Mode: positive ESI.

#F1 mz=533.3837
- major: 223.1332 [C13H19O3+]
- moderate: 205.1226 [C13H17O2+],221.1902 [C15H25O+],203.1797 [C15H23+],123.0805 [C8H11O+],331.2634 [C22H35O2+],147.1170 [C11H15+],224.1362,133.1014 [C10H13+]
- minor: 221.1177 [C13H17O3+]
ID: The ion is C32H53O6+. Retention 420 s.

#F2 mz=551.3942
- major: 223.1331 [C13H19O3+]
- moderate: 221.1903 [C15H25O+],277.1801 [C17H25O3+],203.1796 [C15H23+],205.1225 [C13H17O2+],209.1173 [C12H17O3+],133.1013 [C10H13+],331.2635 [C22H35O2+],167.1068 [C10H15O2+],239.2008 [C15H27O2+]
ID: The ion is C32H55O7+. Retention 421 s.

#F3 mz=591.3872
- major: 591.3874 [C32H56NaO8+ (precursor)]
- moderate: 333.2403 [C19H34NaO3+],281.1364 [C13H22NaO5+]
- minor: 261.1827 [C15H26NaO2+],353.1942 [C17H30NaO6+],347.2558 [C20H36NaO3+],334.2440,123.0806 [C8H11O+],267.1202 [C12H20NaO5+],275.1984 [C16H28NaO2+]
ID: Likely formula C32H56O8 ([M+Na]+, ion C32H56NaO8+). Retention 421 s.

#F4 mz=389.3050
- major: 371.2949 [C25H39O2+]
- moderate: 147.1169 [C11H15+],107.0856 [C8H11+],121.1013 [C9H13+],225.1641,123.0805 [C8H11O+],109.1013 [C8H13+],372.2981,189.1275 [C13H17O+],145.1012 [C11H13+]
ID: The ion is C25H41O3+. Retention 422 s.

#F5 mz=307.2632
- major: 161.1326 [C12H17+],107.0856 [C8H11+],217.1956 [C16H25+],133.1013 [C10H13+]
- moderate: 109.1013 [C8H13+],123.1168 [C9H15+],119.0859 [C9H11+],159.1168 [C12H15+],105.0700 [C8H9+],121.1013 [C9H13+]
ID: The ion is C20H35O2+. Retention 422 s.

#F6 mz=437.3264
- major: 235.2059 [C16H27O+],217.1954 [C16H25+]
- moderate: 253.2165 [C16H29O2+],161.1327 [C12H17+],277.2166 [C18H29O2+],107.0857 [C8H11+],147.1170 [C11H15+],121.1013 [C9H13+],133.1013 [C10H13+],151.0755 [C9H11O2+]
ID: The ion is C26H45O5+. Retention 422 s.

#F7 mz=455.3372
- major: 235.2059 [C16H27O+],217.1954 [C16H25+],161.1327 [C12H17+],253.2165 [C16H29O2+]
- moderate: 307.2635 [C20H35O2+],107.0857 [C8H11+],133.1013 [C10H13+],113.0598 [C6H9O2+],147.1170 [C11H15+],121.1012 [C9H13+]
ID: The ion is C26H47O6+. Another ion of the same compound would help confirm this. Retention 423 s.

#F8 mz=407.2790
- major: 389.2691 [C24H37O4+],407.2794 [C24H39O5+ (precursor)],277.1801 [C17H25O3+],235.2060 [C16H27O+],155.0704 [C8H11O3+],231.1746 [C16H23O+],217.1955 [C16H25+]
- moderate: 107.0856 [C8H11+],147.1170 [C11H15+],121.1012 [C9H13+]
ID: The ion is C24H39O5+. Retention 424 s.

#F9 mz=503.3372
- major: 197.0811 [C10H13O4+]
- moderate: 123.0805 [C8H11O+],147.1170 [C11H15+],209.1173 [C12H17O3+],121.1014 [C9H13+],179.0705 [C10H11O3+],161.1328 [C12H17+],137.0598 [C8H9O2+],113.0598 [C6H9O2+],235.2060 [C16H27O+]
ID: The ion is C30H47O6+. Retention 424 s.

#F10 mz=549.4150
- major: 223.1331 [C13H19O3+]
- moderate: 205.1225 [C13H17O2+],277.1801 [C17H25O3+],163.1483 [C12H19+],109.1013 [C8H13+]
- minor: 224.1364,259.1695 [C17H23O2+],109.0649 [C7H9O+],253.1800 [C15H25O3+],167.1068 [C10H15O2+]
ID: The ion is C33H57O6+. Retention 425 s.

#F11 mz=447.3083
- major: 447.3083 [C25H44NaO5+ (precursor)]
- moderate: 275.1983 [C16H28NaO2+],347.2560 [C20H36NaO3+]
- minor: 348.2593,276.2018,123.0417 [C5H8NaO2+],429.2977 [C25H42NaO4+],195.0992 [C9H16NaO3+]
ID: Likely formula C25H44O5 ([M+Na]+, ion C25H44NaO5+). Retention 426 s.

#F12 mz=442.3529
- major: 235.2059 [C16H27O+],253.2164 [C16H29O2+],371.2948 [C25H39O2+],217.1953 [C16H25+]
- moderate: 111.0805 [C7H11O+],277.2165,147.1169 [C11H15+],389.3054 [C25H41O3+],113.0962 [C7H13O+],161.1326 [C12H17+]
ID: Likely formula C25H44O5 ([M+NH4]+, ion C25H48NO5+). Retention 427 s.

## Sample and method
Organism or sample type: Variovorax sp. YR750
MS platform: Q Exactive
Preparation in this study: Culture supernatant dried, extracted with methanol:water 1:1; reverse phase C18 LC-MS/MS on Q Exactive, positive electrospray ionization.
Material: culture supernatant
Medium: R2A
Strain: Variovorax sp. YR750
Method: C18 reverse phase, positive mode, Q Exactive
Extract: methanol-water (1:1)
Data set: Populus trees 153 microbial isolates
Accession: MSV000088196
